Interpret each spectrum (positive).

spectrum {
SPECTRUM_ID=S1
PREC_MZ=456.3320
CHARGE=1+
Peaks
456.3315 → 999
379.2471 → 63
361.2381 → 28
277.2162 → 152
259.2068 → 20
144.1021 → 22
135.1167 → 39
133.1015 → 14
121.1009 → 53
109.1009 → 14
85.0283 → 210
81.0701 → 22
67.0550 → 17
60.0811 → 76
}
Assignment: Fragments are those of a acylcarnitine. Mass fits CAR 18:2;O2, C25H45NO6, as [M+H]+.

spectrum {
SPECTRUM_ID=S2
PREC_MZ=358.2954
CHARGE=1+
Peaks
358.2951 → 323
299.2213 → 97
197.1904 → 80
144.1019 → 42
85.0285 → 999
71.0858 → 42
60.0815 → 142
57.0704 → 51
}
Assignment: Fragment formulas: 299.2213 C17H31O4+, 197.1904 C13H25O+, 85.0285 C4H5O2+, 60.0815 C3H10N+. Level 3: CAR 13:0 | C20H39NO4 | [M+H]+.

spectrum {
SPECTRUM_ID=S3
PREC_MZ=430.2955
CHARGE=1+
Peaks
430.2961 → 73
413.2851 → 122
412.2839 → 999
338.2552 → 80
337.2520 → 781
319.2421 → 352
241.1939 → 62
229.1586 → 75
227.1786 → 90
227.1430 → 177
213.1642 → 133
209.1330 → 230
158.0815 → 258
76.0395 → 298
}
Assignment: Main product ions: 412.2839 C26H38NO3+, 337.2520 C24H33O+, 319.2421 C24H31+, 209.1330 C16H17+, 158.0815 C7H12NO3+, 76.0395 C2H6NO2+. glycocholic acid, C26H43NO6, [M+H-2H2O]+, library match (level 2). SMILES CC(CCC(=O)NCC(=O)O)C1CCC2C3C(O)CC4CC(O)CCC4(C)C3CC(O)C12C.

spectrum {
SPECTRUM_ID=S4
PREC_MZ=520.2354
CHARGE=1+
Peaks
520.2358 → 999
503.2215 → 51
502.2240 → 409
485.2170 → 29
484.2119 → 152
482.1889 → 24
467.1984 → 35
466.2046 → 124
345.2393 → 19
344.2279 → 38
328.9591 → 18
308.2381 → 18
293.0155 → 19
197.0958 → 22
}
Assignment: Not annotated.

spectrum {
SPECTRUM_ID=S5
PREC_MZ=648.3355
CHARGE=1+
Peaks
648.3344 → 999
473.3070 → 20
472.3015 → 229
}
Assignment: C32H51NNaO11+; most likely C32H51NO11 as [M+Na]+. No structure assigned. Class: Steroids and steroid derivatives.
Structure candidates for C32H51NO11 [M+Na]+, most likely first: Glycochenodeoxycholic acid 3-glucuronide, CC(CCC(=O)NCC(=O)O)C1CCC2C3C(O)CC4CC(OC5OC(C(=O)O)C(O)C(O)C5O)CCC4(C)C3CCC12C: 0.14; CC(CCC(=O)NCC(=O)O)C1CCC2C3CCC4CC(OC5OC(C(=O)O)C(O)C(O)C5O)CCC4(C)C3CC(O)C12C (in silico): 0.05; other: 0.81

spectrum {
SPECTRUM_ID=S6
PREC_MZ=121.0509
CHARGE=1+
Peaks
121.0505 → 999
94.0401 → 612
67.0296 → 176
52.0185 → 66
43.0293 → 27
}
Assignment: Neutral losses: CHN (hydrogen cyanide) to 94.0401. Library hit: Purine; C5H4N4; [M+H]+; c1ncc2nc[nH]c2n1. (Organoheterocyclic compounds / Imidazopyrimidines). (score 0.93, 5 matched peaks).

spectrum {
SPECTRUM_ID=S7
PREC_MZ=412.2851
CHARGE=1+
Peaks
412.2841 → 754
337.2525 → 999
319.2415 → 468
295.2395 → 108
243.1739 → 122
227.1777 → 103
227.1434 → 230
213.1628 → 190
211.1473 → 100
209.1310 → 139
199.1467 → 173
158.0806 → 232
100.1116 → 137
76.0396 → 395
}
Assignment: Ion formula C26H38NO3+; adduct and structure open. Class: Steroids and steroid derivatives. May be an in-source fragment.

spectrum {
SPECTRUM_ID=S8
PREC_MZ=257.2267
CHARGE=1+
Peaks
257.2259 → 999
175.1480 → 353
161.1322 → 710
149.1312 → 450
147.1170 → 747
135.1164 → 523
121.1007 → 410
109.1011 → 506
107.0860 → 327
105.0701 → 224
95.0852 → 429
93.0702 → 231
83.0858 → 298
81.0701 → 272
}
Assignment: Ion formula C19H29+; adduct and structure open.
Structure candidates, most likely first: Androstane-3,17-diol, CC12CCC3C(CCC4CC(O)CCC43C)C1CCC2O as [M+H-2H2O]+: 0.17; CC12CCCC1C1CC=C3CC(O)CCC3(C)C1CC2 as [M+H-H2O]+: 0.09; CC12CCCC=C1CCC1C2CCC2(C)C(O)CCC12 as [M+H-H2O]+: 0.09; other: 0.65

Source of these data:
Source: Homo sapiens
Acquired on: 6545 Q-TOF LC/MS
Dose: 20 uL injection
Dataset: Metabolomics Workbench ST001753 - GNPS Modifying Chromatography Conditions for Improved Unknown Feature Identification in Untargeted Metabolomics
Keywords: GNPS
MassIVE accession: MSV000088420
